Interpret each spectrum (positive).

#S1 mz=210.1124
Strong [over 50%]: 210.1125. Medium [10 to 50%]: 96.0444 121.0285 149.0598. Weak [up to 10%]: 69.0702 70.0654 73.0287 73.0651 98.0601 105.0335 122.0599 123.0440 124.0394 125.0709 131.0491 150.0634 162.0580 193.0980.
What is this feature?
Ion formula C11H16NO3+; adduct and structure open. Confidence 0.99. RT = 1.2 min.
Fragment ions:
69.0702 C5H9+
70.0654 C4H8N+
73.0287 C3H5O2+
73.0651 C4H9O+
96.0444 C5H6NO+
98.0601 C5H8NO+
105.0335 C7H5O+
121.0285 C7H5O2+
122.0599 C7H8NO+
123.0440 C7H7O2+
124.0394 C6H6NO2+
131.0491 C9H7O+
149.0598 C9H9O2+
210.1125 C11H16NO3+ precursor

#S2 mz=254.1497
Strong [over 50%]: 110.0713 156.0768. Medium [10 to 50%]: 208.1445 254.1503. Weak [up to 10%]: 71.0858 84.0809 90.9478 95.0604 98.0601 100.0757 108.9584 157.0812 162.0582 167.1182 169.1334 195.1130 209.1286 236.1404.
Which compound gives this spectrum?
[M+H]+ of C12H19N3O3; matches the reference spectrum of CCCCCC(=O)NC(Cc1c[nH]cn1)C(=O)O. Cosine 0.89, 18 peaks. RT = 1.1 min.
Fragment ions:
71.0858 C5H11+ (*CCCCC)
84.0809 C5H10N+
95.0604 C5H7N2+
100.0757 C5H10NO+
110.0713 C5H8N3+ histidine immonium
156.0768 C6H10N3O2+ (*NC(Cc1c[nH]cn1)C(=O)O)
167.1182 C9H15N2O+
169.1334 C9H17N2O+
195.1130 C10H15N2O2+
208.1445 C11H18N3O+
209.1286 C11H17N2O2+
236.1404 C12H18N3O2+
254.1503 C12H20N3O3+ precursor

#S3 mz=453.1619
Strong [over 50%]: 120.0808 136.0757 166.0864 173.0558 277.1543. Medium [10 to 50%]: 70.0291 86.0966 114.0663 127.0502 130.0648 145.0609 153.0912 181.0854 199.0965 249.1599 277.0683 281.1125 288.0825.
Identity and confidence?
Likely formula C19H24N4O9 ([M+H]+, ion C19H25N4O9+). Confidence 0.96. RT = 1.1 min.
Fragment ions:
70.0291 C3H4NO+
86.0966 C5H12N+
114.0663 C4H8N3O+
120.0808 C8H10N+
127.0502 C5H7N2O2+
130.0648 C9H8N+
136.0757 C8H10NO+
145.0609 C5H9N2O3+
153.0912 C9H13O2+
166.0864 C9H12NO2+
173.0558 C6H9N2O4+
181.0854 C10H13O3+
199.0965 C10H15O4+
249.1599 C14H21N2O2+
277.0683 C12H11N3O5+•
277.1543 C15H21N2O3+
281.1125 C13H17N2O5+
288.0825 C10H14N3O7+
Possible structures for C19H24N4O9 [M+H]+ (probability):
NCC(=O)NC(CC(=O)O)C(=O)NC(CC(=O)O)C(=O)NC(Cc1ccccc1)C(=O)O (in silico): 0.07
NC(CC(=O)O)C(=O)NCC(=O)NC(CC(=O)O)C(=O)NC(Cc1ccccc1)C(=O)O (in silico): 0.04
other: 0.89

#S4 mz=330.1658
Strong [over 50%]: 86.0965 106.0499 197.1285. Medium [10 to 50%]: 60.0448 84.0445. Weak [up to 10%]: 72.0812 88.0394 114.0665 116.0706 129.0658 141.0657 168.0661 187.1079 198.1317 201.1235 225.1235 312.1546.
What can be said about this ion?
Ion formula C14H24N3O6+; adduct and structure open. Likely class: Carboxylic acids and derivatives. Confidence 1.00. RT = 1.0 min.
Fragment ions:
60.0448 C2H6NO+
84.0445 C4H6NO+
86.0965 C5H12N+
88.0394 C3H6NO2+
106.0499 C3H8NO3+
116.0706 C5H10NO2+
129.0658 C5H9N2O2+
141.0657 C6H9N2O2+
197.1285 C10H17N2O2+
225.1235 C11H17N2O3+
312.1546 C14H22N3O5+
Possible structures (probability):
Glu-Leu-Ser, CC(C)CC(NC(=O)C(N)CCC(=O)O)C(=O)NC(CO)C(=O)O as [M+H-H2O]+: 0.12
CC(C)CC(NC(=O)C1CCC(=O)N1)C(=O)NC(CO)C(=O)O as [M+H]+ (in silico): 0.07
Glu-Ile-Ser, CCC(C)C(NC(=O)C(N)CCC(=O)O)C(=O)NC(CO)C(=O)O as [M+H-H2O]+: 0.04
other: 0.77

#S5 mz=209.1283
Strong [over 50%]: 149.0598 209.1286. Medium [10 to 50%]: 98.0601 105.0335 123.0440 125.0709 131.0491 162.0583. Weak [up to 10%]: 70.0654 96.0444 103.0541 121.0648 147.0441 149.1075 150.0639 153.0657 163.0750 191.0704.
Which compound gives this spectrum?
Ion formula C11H17N2O2+; adduct and structure open. Confidence 0.93. RT = 1.1 min.
Fragment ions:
70.0654 C4H8N+
96.0444 C5H6NO+
98.0601 C5H8NO+
103.0541 C8H7+
105.0335 C7H5O+
121.0648 C8H9O+
123.0440 C7H7O2+
125.0709 C6H9N2O+
131.0491 C9H7O+
149.0598 C9H9O2+
149.1075 C9H13N2+
153.0657 C7H9N2O2+
163.0750 C10H11O2+
209.1286 C11H17N2O2+ precursor

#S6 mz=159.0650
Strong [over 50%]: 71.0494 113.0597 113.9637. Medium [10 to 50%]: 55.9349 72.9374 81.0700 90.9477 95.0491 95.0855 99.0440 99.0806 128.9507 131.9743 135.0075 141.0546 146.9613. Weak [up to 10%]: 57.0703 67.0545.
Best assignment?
Likely formula C7H10O4 ([M+H]+, ion C7H11O4+). Confidence 0.93. RT = 1.1 min.
Fragment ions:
57.0703 C4H9+
67.0545 C5H7+
71.0494 C4H7O+
81.0700 C6H9+
95.0491 C6H7O+
99.0440 C5H7O2+
113.0597 C6H9O2+
141.0546 C7H9O3+

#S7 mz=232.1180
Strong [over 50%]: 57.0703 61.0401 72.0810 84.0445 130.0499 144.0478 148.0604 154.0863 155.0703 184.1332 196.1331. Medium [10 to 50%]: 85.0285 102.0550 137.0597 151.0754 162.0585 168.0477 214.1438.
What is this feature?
Likely formula C10H17NO5 ([M+H]+, ion C10H18NO5+). Likely class: Carboxylic acids and derivatives. Confidence 0.98. RT = 1.1 min.
Fragment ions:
57.0703 C4H9+
72.0810 C4H10N+
84.0445 C4H6NO+
85.0285 C4H5O2+
102.0550 C4H8NO2+
130.0499 C5H8NO3+
137.0597 C8H9O2+
148.0604 C5H10NO4+
151.0754 C9H11O2+
154.0863 C8H12NO2+
155.0703 C8H11O3+
Possible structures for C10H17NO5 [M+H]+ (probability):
CC(C)CC(=O)NC(CCC(=O)O)C(=O)O: 0.19
2-(2-methylbutanoylamino)pentanedioic acid, CCC(C)C(=O)NC(CCC(=O)O)C(=O)O: 0.10
other: 0.71

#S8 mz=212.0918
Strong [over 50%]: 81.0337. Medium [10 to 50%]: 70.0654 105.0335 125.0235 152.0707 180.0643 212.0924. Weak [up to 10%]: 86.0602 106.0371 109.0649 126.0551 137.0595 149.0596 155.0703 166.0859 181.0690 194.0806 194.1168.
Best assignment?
Likely formula C10H13NO4 ([M+H]+, ion C10H14NO4+). Confidence 0.84. RT = 1.0 min.
Fragment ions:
70.0654 C4H8N+
81.0337 C5H5O+
86.0602 C4H8NO+
105.0335 C7H5O+
109.0649 C7H9O+
125.0235 C6H5O3+
126.0551 C6H8NO2+
137.0595 C8H9O2+
149.0596 C9H9O2+
152.0707 C8H10NO2+
155.0703 C8H11O3+
166.0859 C9H12NO2+
194.0806 C10H12NO3+
212.0924 C10H14NO4+ precursor
Possible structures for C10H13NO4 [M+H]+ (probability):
1-(furan-2-ylmethyl)-4-hydroxypyrrolidine-2-carboxylic acid, O=C(O)C1CC(O)CN1Cc1ccco1: 0.07
5-(furan-2-ylmethylamino)-5-oxopentanoic acid, O=C(O)CCCC(=O)NCc1ccco1: 0.06
other: 0.87

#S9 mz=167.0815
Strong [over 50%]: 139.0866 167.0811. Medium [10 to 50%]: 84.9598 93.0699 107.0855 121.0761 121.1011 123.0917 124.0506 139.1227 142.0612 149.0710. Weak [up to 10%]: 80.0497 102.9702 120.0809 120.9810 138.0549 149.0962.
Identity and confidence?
Likely formula C8H10N2O2 ([M+H]+, ion C8H11N2O2+). Confidence 0.93. RT = 1.2 min.
Fragment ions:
80.0497 C5H6N+
93.0699 C7H9+
121.0761 C7H9N2+
123.0917 C7H11N2+
138.0549 C7H8NO2+
139.0866 C7H11N2O+
149.0710 C8H9N2O+
167.0811 C8H11N2O2+ precursor

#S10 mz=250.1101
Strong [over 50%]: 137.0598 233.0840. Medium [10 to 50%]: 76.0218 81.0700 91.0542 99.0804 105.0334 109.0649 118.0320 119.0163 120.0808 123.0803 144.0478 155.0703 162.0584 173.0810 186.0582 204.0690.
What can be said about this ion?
Best ion formula, uncertain: C10H20NO4S+. Confidence 0.81. RT = 1.2 min.
Fragment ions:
76.0218 C2H6NS+
81.0700 C6H9+
91.0542 C7H7+
99.0804 C6H11O+
105.0334 C7H5O+
109.0649 C7H9O+
118.0320 C4H8NOS+
119.0163 C4H7O2S+
120.0808 C8H10N+
123.0803 C8H11O+
137.0598 C8H9O2+
144.0478 C6H10NOS+
155.0703 C8H11O3+
162.0584 C6H12NO2S+
173.0810 C8H13O4+
186.0582 C8H12NO2S+
204.0690 C8H14NO3S+
233.0840 C10H17O4S+

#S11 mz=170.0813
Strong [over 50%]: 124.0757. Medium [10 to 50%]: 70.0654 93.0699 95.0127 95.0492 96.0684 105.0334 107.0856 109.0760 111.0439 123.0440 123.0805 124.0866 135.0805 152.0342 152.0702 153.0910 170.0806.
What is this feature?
Ion formula C8H12NO3+; adduct and structure open. Confidence 1.00. RT = 1.2 min.
Fragment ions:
70.0654 C4H8N+
93.0699 C7H9+
95.0127 C5H3O2+
95.0492 C6H7O+
105.0334 C7H5O+
111.0439 C6H7O2+
123.0440 C7H7O2+
124.0757 C7H10NO+
152.0702 C8H10NO2+
170.0806 C8H12NO3+ precursor

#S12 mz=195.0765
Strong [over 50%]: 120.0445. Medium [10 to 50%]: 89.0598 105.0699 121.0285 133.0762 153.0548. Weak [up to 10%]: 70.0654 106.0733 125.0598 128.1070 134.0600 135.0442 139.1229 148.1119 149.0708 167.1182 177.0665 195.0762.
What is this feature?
Ion formula C9H11N2O3+; adduct and structure open. Confidence 1.00. RT = 1.0 min.
Fragment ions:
70.0654 C4H8N+
105.0699 C8H9+
120.0445 C7H6NO+
121.0285 C7H5O2+
133.0762 C8H9N2+
134.0600 C8H8NO+
135.0442 C8H7O2+
149.0708 C8H9N2O+
153.0548 C8H9O3+
177.0665 C9H9N2O2+
195.0762 C9H11N2O3+ precursor

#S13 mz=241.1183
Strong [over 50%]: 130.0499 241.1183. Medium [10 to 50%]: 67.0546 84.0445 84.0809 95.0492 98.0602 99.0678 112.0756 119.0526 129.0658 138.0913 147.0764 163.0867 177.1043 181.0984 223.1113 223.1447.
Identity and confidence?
Ion formula C11H17N2O4+; adduct and structure open. Likely class: Carboxylic acids and derivatives. Confidence 1.00. RT = 1.2 min.
Fragment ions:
67.0546 C5H7+
84.0445 C4H6NO+
84.0809 C5H10N+
95.0492 C6H7O+
98.0602 C5H8NO+
112.0756 C6H10NO+
129.0658 C5H9N2O2+
130.0499 C5H8NO3+
138.0913 C8H12NO+
147.0764 C5H11N2O3+
163.0867 C9H11N2O+
241.1183 C11H17N2O4+ precursor
Possible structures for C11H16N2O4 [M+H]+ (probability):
CC=CC=CC(=O)NC(CCC(N)=O)C(=O)O: 0.14
other: 0.86

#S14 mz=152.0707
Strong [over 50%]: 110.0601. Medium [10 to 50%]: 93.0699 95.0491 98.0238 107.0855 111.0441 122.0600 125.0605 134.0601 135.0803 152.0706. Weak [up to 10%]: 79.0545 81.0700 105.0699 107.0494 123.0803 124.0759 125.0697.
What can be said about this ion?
Ion formula C8H10NO2+; adduct and structure open. Confidence 1.00. RT = 1.2 min.
Fragment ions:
79.0545 C6H7+
81.0700 C6H9+
93.0699 C7H9+
95.0491 C6H7O+
98.0238 C4H4NO2+
107.0494 C7H7O+
110.0601 C6H8NO+
111.0441 C6H7O2+
122.0600 C7H8NO+
124.0759 C7H10NO+
125.0605 C7H9O2+
134.0601 C8H8NO+
152.0706 C8H10NO2+ precursor

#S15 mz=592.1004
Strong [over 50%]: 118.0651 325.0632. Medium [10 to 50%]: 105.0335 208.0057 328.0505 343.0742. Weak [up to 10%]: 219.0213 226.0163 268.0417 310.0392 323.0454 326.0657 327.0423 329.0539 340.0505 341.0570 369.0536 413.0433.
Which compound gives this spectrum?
Unknown. RT = 1.3 min

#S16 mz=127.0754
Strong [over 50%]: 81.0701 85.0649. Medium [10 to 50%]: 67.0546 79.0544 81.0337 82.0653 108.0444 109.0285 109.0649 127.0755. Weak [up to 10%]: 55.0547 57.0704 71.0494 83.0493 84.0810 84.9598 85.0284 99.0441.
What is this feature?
Ion formula C7H11O2+; adduct and structure open. Confidence 1.00. RT = 1.0 min.
Fragment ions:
55.0547 C4H7+
57.0704 C4H9+
67.0546 C5H7+
71.0494 C4H7O+
79.0544 C6H7+
81.0337 C5H5O+
81.0701 C6H9+
83.0493 C5H7O+
85.0284 C4H5O2+
85.0649 C5H9O+
99.0441 C5H7O2+
109.0649 C7H9O+
127.0755 C7H11O2+ precursor

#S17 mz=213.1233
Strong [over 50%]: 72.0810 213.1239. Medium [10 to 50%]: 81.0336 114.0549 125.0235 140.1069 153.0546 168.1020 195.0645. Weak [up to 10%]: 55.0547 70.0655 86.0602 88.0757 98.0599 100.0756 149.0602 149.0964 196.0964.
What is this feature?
Likely formula C10H16N2O3 ([M+H]+, ion C10H17N2O3+). Likely class: Carboxylic acids and derivatives. Confidence 0.84. RT = 1.2 min.
Fragment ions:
55.0547 C4H7+
70.0655 C4H8N+
72.0810 C4H10N+
81.0336 C5H5O+
86.0602 C4H8NO+
88.0757 C4H10NO+
98.0599 C5H8NO+
100.0756 C5H10NO+
114.0549 C5H8NO2+
125.0235 C6H5O3+
140.1069 C8H14NO+
149.0602 C9H9O2+
153.0546 C8H9O3+
168.1020 C9H14NO2+
196.0964 C10H14NO3+
213.1239 C10H17N2O3+ precursor

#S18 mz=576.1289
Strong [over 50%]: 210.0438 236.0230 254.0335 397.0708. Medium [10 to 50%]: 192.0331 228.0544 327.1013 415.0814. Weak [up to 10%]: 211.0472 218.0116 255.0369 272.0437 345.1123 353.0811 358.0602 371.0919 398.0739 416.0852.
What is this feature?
Not annotated. RT = 1.3 min

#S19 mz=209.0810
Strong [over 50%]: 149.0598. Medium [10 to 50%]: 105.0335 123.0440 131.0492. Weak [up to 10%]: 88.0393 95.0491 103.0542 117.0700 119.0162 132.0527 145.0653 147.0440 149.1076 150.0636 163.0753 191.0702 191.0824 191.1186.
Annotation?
Ion formula C11H13O4+; adduct and structure open. Confidence 1.00. RT = 1.0 min.
Fragment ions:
103.0542 C8H7+
105.0335 C7H5O+
123.0440 C7H7O2+
131.0492 C9H7O+
147.0440 C9H7O2+
149.0598 C9H9O2+

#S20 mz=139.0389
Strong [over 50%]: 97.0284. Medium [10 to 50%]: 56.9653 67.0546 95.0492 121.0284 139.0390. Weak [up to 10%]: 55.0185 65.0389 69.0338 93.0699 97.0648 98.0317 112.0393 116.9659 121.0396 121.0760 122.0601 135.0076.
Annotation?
Ion formula C7H7O3+; adduct and structure open. Confidence 0.98. RT = 1.2 min.
Fragment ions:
55.0185 C3H3O+
67.0546 C5H7+
69.0338 C4H5O+
95.0492 C6H7O+
97.0284 C5H5O2+
121.0284 C7H5O2+
139.0390 C7H7O3+ precursor

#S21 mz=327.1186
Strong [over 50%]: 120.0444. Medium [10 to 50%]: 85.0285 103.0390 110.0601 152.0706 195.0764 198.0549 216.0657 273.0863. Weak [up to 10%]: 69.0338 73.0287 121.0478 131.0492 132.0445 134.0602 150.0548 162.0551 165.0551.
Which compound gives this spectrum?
Likely formula C14H18N2O7 ([M+H]+, ion C14H19N2O7+). Confidence 0.93. RT = 1.1 min.
Fragment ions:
69.0338 C4H5O+
73.0287 C3H5O2+
85.0285 C4H5O2+
103.0390 C4H7O3+
110.0601 C6H8NO+
120.0444 C7H6NO+
131.0492 C9H7O+
132.0445 C8H6NO+
134.0602 C8H8NO+
150.0548 C8H8NO2+
152.0706 C8H10NO2+
162.0551 C9H8NO2+
165.0551 C9H9O3+
195.0764 C9H11N2O3+
198.0549 C12H8NO2+
216.0657 C12H10NO3+
273.0863 C14H13N2O4+

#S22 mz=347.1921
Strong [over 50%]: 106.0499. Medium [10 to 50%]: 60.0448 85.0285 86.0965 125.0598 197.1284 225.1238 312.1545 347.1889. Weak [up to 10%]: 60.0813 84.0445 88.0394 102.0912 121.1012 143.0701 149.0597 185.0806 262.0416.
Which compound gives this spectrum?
Likely formula C14H23N3O6 ([M+NH4]+, ion C14H27N4O6+). Confidence 0.97. RT = 1.1 min.
Fragment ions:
60.0448 C2H6NO+
60.0813 C3H10N+
84.0445 C4H6NO+
85.0285 C4H5O2+
86.0965 C5H12N+
88.0394 C3H6NO2+
102.0912 C5H12NO+
106.0499 C3H8NO3+
121.1012 C9H13+
125.0598 C7H9O2+
143.0701 C7H11O3+
149.0597 C9H9O2+
185.0806 C9H13O4+
197.1284 C10H17N2O2+
225.1238 C11H17N2O3+
312.1545 C14H22N3O5+
347.1889 C14H27N4O6+ precursor
Possible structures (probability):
Gln-Ile-Ser, CCC(C)C(NC(=O)C(N)CCC(N)=O)C(=O)NC(CO)C(=O)O as [M+H]+: 0.05
Gln-Leu-Ser, CC(C)CC(NC(=O)C(N)CCC(N)=O)C(=O)NC(CO)C(=O)O as [M+H]+: 0.05
CC(C)CC(NC(=O)C1CCC(=O)N1)C(=O)NC(CO)C(=O)O as [M+NH4]+ (in silico): 0.04
other: 0.86

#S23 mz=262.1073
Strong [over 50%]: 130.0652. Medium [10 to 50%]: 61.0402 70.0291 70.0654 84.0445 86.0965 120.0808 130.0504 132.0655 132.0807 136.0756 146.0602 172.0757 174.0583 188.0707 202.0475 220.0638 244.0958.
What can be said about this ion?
Ion formula C14H16NO4+; adduct and structure open. Confidence 0.97. RT = 1.3 min.
Fragment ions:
70.0291 C3H4NO+
70.0654 C4H8N+
84.0445 C4H6NO+
120.0808 C8H10N+
130.0504 C5H8NO3+
130.0652 C9H8N+
132.0655 C5H10NO3+
132.0807 C9H10N+
136.0756 C8H10NO+
146.0602 C9H8NO+
172.0757 C11H10NO+
188.0707 C11H10NO2+
244.0958 C14H14NO3+

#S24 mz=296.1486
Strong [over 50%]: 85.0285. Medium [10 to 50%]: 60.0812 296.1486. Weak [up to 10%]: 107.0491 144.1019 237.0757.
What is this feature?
Ion formula C15H22NO5+; adduct and structure open. Likely class: Fatty Acyls. Confidence 1.00. RT = 1.0 min.
Fragment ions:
60.0812 C3H10N+
85.0285 C4H5O2+
107.0491 C7H7O+
237.0757 C12H13O5+
296.1486 C15H22NO5+ precursor
Possible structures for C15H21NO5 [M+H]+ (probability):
4-hydroxyphenylacetoylcarnitine, C[N+](C)(C)CC(CC(=O)[O-])OC(=O)Cc1ccc(O)cc1: 0.28
C[N+](C)(C)CC(CC(=O)[O-])OC(=O)Cc1cccc(O)c1 (in silico): 0.03
other: 0.69

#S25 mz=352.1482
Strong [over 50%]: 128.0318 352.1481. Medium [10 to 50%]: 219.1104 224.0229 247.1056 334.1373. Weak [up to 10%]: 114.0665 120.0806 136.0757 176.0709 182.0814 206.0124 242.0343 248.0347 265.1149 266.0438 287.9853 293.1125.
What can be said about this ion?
Likely formula C14H23N3O6 ([M+Na]+, ion C14H23N3NaO6+). Confidence 0.93. RT = 1.0 min.
Fragment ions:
114.0665 C4H8N3O+
120.0806 C8H10N+
128.0318 C3H7NNaO3+
136.0757 C8H10NO+
176.0709 C10H10NO2+
182.0814 C9H12NO3+
219.1104 C10H16N2NaO2+
247.1056 C11H16N2NaO3+
265.1149 C11H18N2NaO4+
334.1373 C14H21N3NaO5+
352.1481 C14H23N3NaO6+ precursor

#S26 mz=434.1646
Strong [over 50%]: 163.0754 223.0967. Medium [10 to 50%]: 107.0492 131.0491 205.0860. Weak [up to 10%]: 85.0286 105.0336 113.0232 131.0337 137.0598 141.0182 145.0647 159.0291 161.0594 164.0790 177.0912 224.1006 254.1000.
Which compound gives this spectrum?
Likely formula C18H24O11 ([M+NH4]+, ion C18H28NO11+). Confidence 0.99. RT = 1.3 min.
Fragment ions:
85.0286 C4H5O2+
107.0492 C7H7O+
131.0491 C9H7O+
137.0598 C8H9O2+
141.0182 C6H5O4+
163.0754 C10H11O2+
177.0912 C11H13O2+
205.0860 C12H13O3+
223.0967 C12H15O4+

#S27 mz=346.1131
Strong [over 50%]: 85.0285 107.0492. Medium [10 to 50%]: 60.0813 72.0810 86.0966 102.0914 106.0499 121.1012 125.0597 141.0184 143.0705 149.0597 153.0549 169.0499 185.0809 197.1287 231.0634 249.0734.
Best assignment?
Ion formula C14H20NO9+; adduct and structure open. Confidence 0.97. RT = 1.0 min.
Fragment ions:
60.0813 C3H10N+
72.0810 C4H10N+
85.0285 C4H5O2+
86.0966 C5H12N+
102.0914 C5H12NO+
106.0499 C3H8NO3+
107.0492 C7H7O+
121.1012 C9H13+
125.0597 C7H9O2+
141.0184 C6H5O4+
143.0705 C7H11O3+
149.0597 C9H9O2+
153.0549 C8H9O3+
169.0499 C8H9O4+
185.0809 C9H13O4+

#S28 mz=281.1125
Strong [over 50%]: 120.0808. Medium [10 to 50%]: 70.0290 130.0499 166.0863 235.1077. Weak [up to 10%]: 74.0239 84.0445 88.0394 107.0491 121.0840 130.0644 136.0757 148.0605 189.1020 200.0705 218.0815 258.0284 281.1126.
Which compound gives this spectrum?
Ion formula C13H17N2O5+; adduct and structure open. Confidence 1.00. RT = 1.2 min.
Fragment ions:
70.0290 C3H4NO+
74.0239 C2H4NO2+
84.0445 C4H6NO+
88.0394 C3H6NO2+
107.0491 C7H7O+
120.0808 C8H10N+
130.0499 C5H8NO3+
130.0644 C9H8N+
136.0757 C8H10NO+
148.0605 C5H10NO4+
166.0863 C9H12NO2+
200.0705 C12H10NO2+
218.0815 C12H12NO3+
235.1077 C12H15N2O3+
281.1126 C13H17N2O5+ precursor

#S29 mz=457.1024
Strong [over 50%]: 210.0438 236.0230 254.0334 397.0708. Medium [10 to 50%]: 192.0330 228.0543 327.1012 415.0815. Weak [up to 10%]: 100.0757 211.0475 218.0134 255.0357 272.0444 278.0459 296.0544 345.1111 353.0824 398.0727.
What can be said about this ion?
Unassigned. RT = 1.2 min

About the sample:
Source: Homo sapiens
Acquired on: Q Exactive
Material: urine
Method: C18 RP-UHPLC, positive mode, Q Exactive
Study: IIN - Seed Urine Data
